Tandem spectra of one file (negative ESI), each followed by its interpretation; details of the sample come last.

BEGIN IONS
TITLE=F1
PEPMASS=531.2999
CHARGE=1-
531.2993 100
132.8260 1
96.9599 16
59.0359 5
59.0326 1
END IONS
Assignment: Ion C27H47O8S-, likely [M-H]- of C27H48O8S; structure open. Estimated probability 0.95. Eluted at 11.5 min. Energy setting: 30.
Assigned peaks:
  m/z 96.9599 HO4S-
  m/z 531.2993 C27H47O8S- precursor
Possible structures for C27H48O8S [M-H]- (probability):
  CC(C)C(O)CCC(C)C1CC(OS(=O)(=O)O)C2C3CC(O)C4(O)CC(O)CCC4(C)C3CCC12C: 15%
  5b-Cyprinol sulfate, CC(CCCC(CO)COS(=O)(=O)O)C1CCC2C3C(O)CC4CC(O)CCC4(C)C3CC(O)C12C: 9%
  CC(C)CCCC(C)C1C(OS(=O)(=O)O)C(O)C2C3CC(O)C4(O)CC(O)CCC4(C)C3CCC21C: 7%
  CC(CCCC(C)C1CC(O)C2C3CC(O)C4(O)CC(O)CCC4(C)C3CCC12C)COS(=O)(=O)O: 4%
  CC(CO)CCCC(C)C1CC(OS(=O)(=O)O)C2C3CC(O)C4(O)CC(O)CCC4(C)C3CCC12C: 4%
  something else: 61%

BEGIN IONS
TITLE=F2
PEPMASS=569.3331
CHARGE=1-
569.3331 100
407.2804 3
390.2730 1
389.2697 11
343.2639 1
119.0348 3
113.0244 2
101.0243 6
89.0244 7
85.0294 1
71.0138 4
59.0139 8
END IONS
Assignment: Ion formula C30H49O10-; adduct and structure open. Estimated probability 1.00. Eluted at 11.5 min. Energy setting: 30.
Assigned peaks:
  m/z 59.0139 C2H3O2-
  m/z 71.0138 C3H3O2-
  m/z 85.0294 C4H5O2-
  m/z 89.0244 C3H5O3-
  m/z 101.0243 C4H5O3-
  m/z 113.0244 C5H5O3-
  m/z 119.0348 C4H7O4-
  m/z 343.2639 C23H35O2-
  m/z 389.2697 C24H37O4- (loss of C6H12O6)
  m/z 407.2804 C24H39O5- (loss of C6H10O5)
  m/z 569.3331 C30H49O10- precursor

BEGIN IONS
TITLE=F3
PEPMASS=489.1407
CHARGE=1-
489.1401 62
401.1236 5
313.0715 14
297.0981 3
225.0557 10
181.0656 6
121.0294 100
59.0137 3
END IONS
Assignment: Ion formula C24H25O11-; adduct and structure open. Estimated probability 0.97. Eluted at 11.5 min. Energy setting: 30.
Assigned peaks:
  m/z 121.0294 C7H5O2-
  m/z 181.0656 C13H9O-
  m/z 225.0557 C14H9O3-
  m/z 313.0715 C17H13O6- (loss of C7H12O5)
  m/z 401.1236 C21H21O8- (loss of C3H4O3)
  m/z 489.1401 C24H25O11- precursor
Possible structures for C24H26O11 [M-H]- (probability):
  O=C(OCCO)c1ccc(C(=O)OCCOC(=O)c2ccc(C(=O)OCCOCCO)cc2)cc1: 13%
  something else: 87%

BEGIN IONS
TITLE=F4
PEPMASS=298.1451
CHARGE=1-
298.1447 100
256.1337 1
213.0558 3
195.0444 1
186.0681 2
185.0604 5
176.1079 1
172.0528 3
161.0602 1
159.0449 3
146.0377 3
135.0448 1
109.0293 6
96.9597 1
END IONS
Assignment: Ion formula C18H20NO3-; adduct and structure open. Estimated probability 1.00. Eluted at 11.5 min. Energy setting: 30.
Assigned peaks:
  m/z 109.0293 C6H5O2- (loss of C12H15NO)
  m/z 135.0448 C8H7O2- (loss of C10H13NO)
  m/z 146.0377 C9H6O2-•
  m/z 159.0449 C10H7O2- (loss of C8H13NO)
  m/z 161.0602 C10H9O2- (loss of C8H11NO)
  m/z 172.0528 C11H8O2-•
  m/z 176.1079 C11H14NO- (loss of C7H6O2)
  m/z 185.0604 C12H9O2- (loss of C6H11NO)
  m/z 186.0681 C12H10O2-•
  m/z 195.0444 C13H7O2- (loss of C5H13NO)
  m/z 213.0558 C13H9O3- (loss of C5H11N)
  m/z 256.1337 C16H18NO2- (loss of C2H2O)
  m/z 298.1447 C18H20NO3- precursor

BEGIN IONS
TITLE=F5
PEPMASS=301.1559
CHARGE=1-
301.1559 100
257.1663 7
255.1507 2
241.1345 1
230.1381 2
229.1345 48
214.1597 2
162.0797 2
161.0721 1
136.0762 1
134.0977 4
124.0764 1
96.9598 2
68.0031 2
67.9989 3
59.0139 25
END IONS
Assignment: Ion C17H21N2O3-, likely [M-H]- of C17H22N2O3; structure open. Likely class: Tetrapyrroles and derivatives. Estimated probability 0.98. Eluted at 11.5 min. Energy setting: 30.
Assigned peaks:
  m/z 59.0139 C2H3O2-
  m/z 134.0977 C9H12N- (loss of C8H9NO3)
  m/z 229.1345 C14H17N2O- (loss of C3H4O2)
  m/z 257.1663 C16H21N2O- (loss of CO2)
  m/z 301.1559 C17H21N2O3- precursor
Possible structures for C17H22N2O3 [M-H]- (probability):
  CCC1=C(C)C(=O)NC1=Cc1[nH]c(C)c(CCC(=O)O)c1C: 6%
  CCC1=C(CC)C(=Cc2[nH]cc(CCC(=O)O)c2C)NC1=O: 4%
  CCC1=C(C)C(=O)NC1=Cc1cc(C)c(CCCC(=O)O)[nH]1: 4%
  something else: 86%

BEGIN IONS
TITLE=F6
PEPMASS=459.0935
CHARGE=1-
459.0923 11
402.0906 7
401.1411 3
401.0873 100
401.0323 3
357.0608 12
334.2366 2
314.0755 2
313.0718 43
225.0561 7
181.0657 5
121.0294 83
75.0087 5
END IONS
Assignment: Ion C22H19O11-, likely [M-H]- of C22H20O11; structure open. Estimated probability 0.92. Eluted at 11.6 min. Energy setting: 30.
Assigned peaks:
  m/z 75.0087 C2H3O3-
  m/z 121.0294 C7H5O2-
  m/z 181.0657 C13H9O-
  m/z 225.0561 C14H9O3-
  m/z 313.0718 C17H13O6- (loss of C5H6O5)
  m/z 357.0608 C18H13O8- (loss of C4H6O3)
  m/z 401.0873 C20H17O9- (loss of C2H2O2)
  m/z 459.0923 C22H19O11- precursor

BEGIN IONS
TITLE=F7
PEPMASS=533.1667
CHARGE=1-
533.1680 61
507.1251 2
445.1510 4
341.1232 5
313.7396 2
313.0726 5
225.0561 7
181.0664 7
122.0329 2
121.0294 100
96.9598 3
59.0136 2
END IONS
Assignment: Ion formula C26H29O12-; adduct and structure open. Estimated probability 1.00. Eluted at 11.6 min. Energy setting: 30.
Assigned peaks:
  m/z 121.0294 C7H5O2-
  m/z 181.0664 C13H9O-
  m/z 225.0561 C14H9O3-
  m/z 341.1232 C16H21O8- (loss of C10H8O4)
  m/z 445.1510 C23H25O9- (loss of C3H4O3)
  m/z 533.1680 C26H29O12- precursor

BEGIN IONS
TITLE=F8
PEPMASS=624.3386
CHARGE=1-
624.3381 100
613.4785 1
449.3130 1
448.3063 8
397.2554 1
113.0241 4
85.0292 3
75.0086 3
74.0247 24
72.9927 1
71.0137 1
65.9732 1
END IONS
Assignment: Ion C32H50NO11-, likely [M-H]- of C32H51NO11; structure open. Estimated probability 0.98. Eluted at 11.7 min. Energy setting: 30.
Assigned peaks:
  m/z 71.0137 C3H3O2-
  m/z 72.9927 C2HO3-
  m/z 74.0247 C2H4NO2-
  m/z 75.0086 C2H3O3-
  m/z 85.0292 C4H5O2-
  m/z 113.0241 C5H5O3-
  m/z 448.3063 C26H42NO5- (loss of C6H8O6)
  m/z 449.3130 C23H45O8- (loss of C9H5NO3)
  m/z 624.3381 C32H50NO11- precursor
Possible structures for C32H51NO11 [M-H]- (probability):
  Glycochenodeoxycholic acid 3-glucuronide, CC(CCC(=O)NCC(=O)O)C1CCC2C3C(O)CC4CC(OC5OC(C(=O)O)C(O)C(O)C5O)CCC4(C)C3CCC12C: 18%
  CC(CCC(=O)NCC(=O)O)C1CCC2C3CCC4CC(OC5OC(C(=O)O)C(O)C(O)C5O)CCC4(C)C3CC(O)C12C (in silico): 4%
  something else: 78%

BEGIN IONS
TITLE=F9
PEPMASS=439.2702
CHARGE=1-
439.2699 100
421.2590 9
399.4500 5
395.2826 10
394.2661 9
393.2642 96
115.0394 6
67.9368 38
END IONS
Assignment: Ion formula C24H39O7-; adduct and structure open. Estimated probability 0.98. Eluted at 11.7 min. Energy setting: 30.
Assigned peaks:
  m/z 115.0394 C5H7O3-
  m/z 393.2642 C23H37O5- (loss of CH2O2)
  m/z 421.2590 C24H37O6- (loss of H2O)
  m/z 439.2699 C24H39O7- precursor

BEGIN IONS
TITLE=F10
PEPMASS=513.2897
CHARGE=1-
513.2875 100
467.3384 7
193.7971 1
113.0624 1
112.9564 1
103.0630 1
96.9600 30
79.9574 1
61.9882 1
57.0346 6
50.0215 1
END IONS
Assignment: Ion C27H45O7S-, likely [M-H]- of C27H46O7S; structure open. Estimated probability 0.94. Eluted at 11.7 min. Energy setting: 30.
Assigned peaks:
  m/z 57.0346 C3H5O-
  m/z 96.9600 HO4S-
  m/z 513.2875 C27H45O7S- precursor
Possible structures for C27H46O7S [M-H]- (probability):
  eurysterol A sulfonic acid, CC(C)CCCC(C)C1CCC2C1(C)CCC1C23CC(O)C2(O)CC(OS(=O)(=O)O)CCC12CO3: 11%
  CC(C)CCCC(C)C1CCC2C3=CC(OS(=O)(=O)O)C4(O)CC(O)CCC4(C)C3(O)CCC21C: 11%
  CC(C)CC(O)CC(C)C1CCC2C3CC4OC45C(O)C(OS(=O)(=O)O)CCC5(C)C3CCC12C: 5%
  CC(CC=CC(C)C1CCC2C1(C)CCC1C3(C)CCC(O)CC3CC(O)C12O)COS(=O)(=O)O: 4%
  something else: 69%

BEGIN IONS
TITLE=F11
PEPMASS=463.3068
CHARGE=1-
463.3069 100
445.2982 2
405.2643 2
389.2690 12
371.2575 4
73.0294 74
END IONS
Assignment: Ion formula C27H43O6-; adduct and structure open. Estimated probability 1.00. Eluted at 11.8 min. Energy setting: 30.
Assigned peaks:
  m/z 73.0294 C3H5O2-
  m/z 389.2690 C24H37O4- (loss of C3H6O2)
  m/z 463.3069 C27H43O6- precursor

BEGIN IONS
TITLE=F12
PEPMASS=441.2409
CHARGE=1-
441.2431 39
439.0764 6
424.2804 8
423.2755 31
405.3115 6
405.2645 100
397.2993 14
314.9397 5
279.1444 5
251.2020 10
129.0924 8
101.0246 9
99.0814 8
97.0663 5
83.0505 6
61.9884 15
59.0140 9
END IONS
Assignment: Ion formula C24H38ClO5-; adduct and structure open. Another ion of the same compound would help confirm this. Estimated probability 0.97. Eluted at 11.8 min. Energy setting: 30.
Assigned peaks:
  m/z 59.0140 C2H3O2-
  m/z 83.0505 C5H7O-
  m/z 97.0663 C6H9O-
  m/z 99.0814 C6H11O-
  m/z 101.0246 C4H5O3-
  m/z 129.0924 C7H13O2-
  m/z 251.2020 C16H27O2- (loss of C8H11ClO3)
  m/z 405.2645 C24H37O5- (loss of HCl)
  m/z 441.2431 C24H38ClO5- precursor

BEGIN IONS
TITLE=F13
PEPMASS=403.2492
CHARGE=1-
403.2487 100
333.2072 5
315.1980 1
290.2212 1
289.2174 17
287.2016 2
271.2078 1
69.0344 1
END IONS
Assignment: Ion formula C24H35O5-; adduct and structure open. Likely class: Steroids and steroid derivatives. Estimated probability 1.00. Eluted at 11.8 min. Energy setting: 30.
Assigned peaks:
  m/z 69.0344 C4H5O-
  m/z 287.2016 C19H27O2- (loss of C5H8O3)
  m/z 289.2174 C19H29O2- (loss of C5H6O3)
  m/z 333.2072 C20H29O4- (loss of C4H6O)
  m/z 403.2487 C24H35O5- precursor

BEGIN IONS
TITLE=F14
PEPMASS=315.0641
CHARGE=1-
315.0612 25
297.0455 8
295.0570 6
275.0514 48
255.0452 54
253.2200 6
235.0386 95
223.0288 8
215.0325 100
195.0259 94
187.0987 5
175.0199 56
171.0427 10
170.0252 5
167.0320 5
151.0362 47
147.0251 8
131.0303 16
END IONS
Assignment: Not annotated. Eluted at 11.9 min. Energy setting: 30.

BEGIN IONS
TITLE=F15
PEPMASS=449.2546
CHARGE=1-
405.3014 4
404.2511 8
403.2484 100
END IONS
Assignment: Ion formula C25H37O7-; adduct and structure open. Estimated probability 0.95. Eluted at 11.9 min. Energy setting: 30.
Assigned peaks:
  m/z 403.2484 C24H35O5- (loss of CH2O2)

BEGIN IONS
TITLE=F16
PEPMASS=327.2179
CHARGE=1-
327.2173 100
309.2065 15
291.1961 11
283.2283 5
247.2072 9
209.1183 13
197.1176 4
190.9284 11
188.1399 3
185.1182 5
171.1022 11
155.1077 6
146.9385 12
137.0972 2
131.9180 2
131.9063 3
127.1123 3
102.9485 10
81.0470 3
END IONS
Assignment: Ion C18H31O5-, likely [M-H]- of C18H32O5; structure open. Estimated probability 0.97. Eluted at 11.9 min. Energy setting: 30.
Assigned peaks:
  m/z 127.1123 C8H15O-
  m/z 137.0972 C9H13O- (loss of C9H18O4)
  m/z 155.1077 C9H15O2- (loss of C9H16O3)
  m/z 171.1022 C9H15O3- (loss of C9H16O2)
  m/z 185.1182 C10H17O3- (loss of C8H14O2)
  m/z 197.1176 C11H17O3- (loss of C7H14O2)
  m/z 209.1183 C12H17O3- (loss of C6H14O2)
  m/z 247.2072 C17H27O- (loss of CH4O4)
  m/z 283.2283 C17H31O3- (loss of CO2)
  m/z 291.1961 C18H27O3- (loss of 2 H2O)
  m/z 309.2065 C18H29O4- (loss of H2O)
  m/z 327.2173 C18H31O5- precursor
Possible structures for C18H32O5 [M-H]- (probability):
  CCCCCC(O)C1C=CC(CCCCCCCC(=O)O)OO1: 8%
  something else: 92%

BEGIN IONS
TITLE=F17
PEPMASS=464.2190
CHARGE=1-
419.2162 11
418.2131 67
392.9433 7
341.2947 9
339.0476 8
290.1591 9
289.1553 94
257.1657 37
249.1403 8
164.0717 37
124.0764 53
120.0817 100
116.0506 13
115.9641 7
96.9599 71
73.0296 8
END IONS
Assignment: Ion formula C26H30N3O5-; adduct and structure open. Estimated probability 0.94. Eluted at 11.9 min. Energy setting: 30.
Assigned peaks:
  m/z 73.0296 C3H5O2-
  m/z 116.0506 C8H6N-
  m/z 120.0817 C8H10N-
  m/z 124.0764 C7H10NO-
  m/z 164.0717 C9H10NO2-
  m/z 249.1403 C17H17N2-
  m/z 257.1657 C16H21N2O-
  m/z 289.1553 C16H21N2O3- (loss of C10H9NO2)
  m/z 418.2131 C25H28N3O3- (loss of CH2O2)

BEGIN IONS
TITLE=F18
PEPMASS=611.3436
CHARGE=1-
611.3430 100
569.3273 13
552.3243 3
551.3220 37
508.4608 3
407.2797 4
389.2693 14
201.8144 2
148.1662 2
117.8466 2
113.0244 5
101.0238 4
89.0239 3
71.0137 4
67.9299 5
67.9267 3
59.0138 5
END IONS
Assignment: Ion formula C32H51O11-; adduct and structure open. Estimated probability 0.94. Eluted at 12.0 min. Energy setting: 30.
Assigned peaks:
  m/z 59.0138 C2H3O2-
  m/z 71.0137 C3H3O2-
  m/z 89.0239 C3H5O3-
  m/z 101.0238 C4H5O3-
  m/z 113.0244 C5H5O3-
  m/z 389.2693 C24H37O4-
  m/z 407.2797 C24H39O5-
  m/z 551.3220 C30H47O9- (loss of C2H4O2)
  m/z 611.3430 C32H51O11- precursor

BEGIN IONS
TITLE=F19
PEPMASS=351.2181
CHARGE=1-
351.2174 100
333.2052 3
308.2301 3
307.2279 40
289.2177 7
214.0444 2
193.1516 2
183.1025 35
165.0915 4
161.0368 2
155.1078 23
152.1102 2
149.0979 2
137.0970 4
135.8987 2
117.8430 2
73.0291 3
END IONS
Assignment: Ion C20H31O5-, likely [M-H]- of C20H32O5; structure open. Estimated probability 0.98. Eluted at 12.0 min. Energy setting: 30.
Assigned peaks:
  m/z 73.0291 C3H5O2-
  m/z 137.0970 C9H13O-
  m/z 149.0979 C10H13O-
  m/z 155.1078 C9H15O2- (loss of C11H16O3)
  m/z 165.0915 C10H13O2- (loss of C10H18O3)
  m/z 183.1025 C10H15O3- (loss of C10H16O2)
  m/z 289.2177 C19H29O2- (loss of CH2O3)
  m/z 307.2279 C19H31O3- (loss of CO2)
  m/z 351.2174 C20H31O5- precursor
Possible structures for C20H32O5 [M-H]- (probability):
  Neorustmicin D, CCC1OC(=O)C(C)C(O)C(=O)CC(C)=CC(C)C(O)C(C)=CC1C: 25%
  something else: 75%

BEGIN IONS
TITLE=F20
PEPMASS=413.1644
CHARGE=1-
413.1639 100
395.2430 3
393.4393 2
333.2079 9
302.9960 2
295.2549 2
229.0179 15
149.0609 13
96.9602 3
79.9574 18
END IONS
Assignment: Ion C20H29O7S-, likely [M-H]- of C20H30O7S; structure open. Estimated probability 0.93. Eluted at 12.0 min. Energy setting: 30.
Assigned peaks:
  m/z 96.9602 HO4S-
  m/z 149.0609 C9H9O2-
  m/z 229.0179 C9H9O5S- (loss of C11H20O2)
  m/z 333.2079 C20H29O4- (loss of SO3)
  m/z 413.1639 C20H29O7S- precursor

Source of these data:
MS platform: Thermo Scientific Q Exactive Plus
MassIVE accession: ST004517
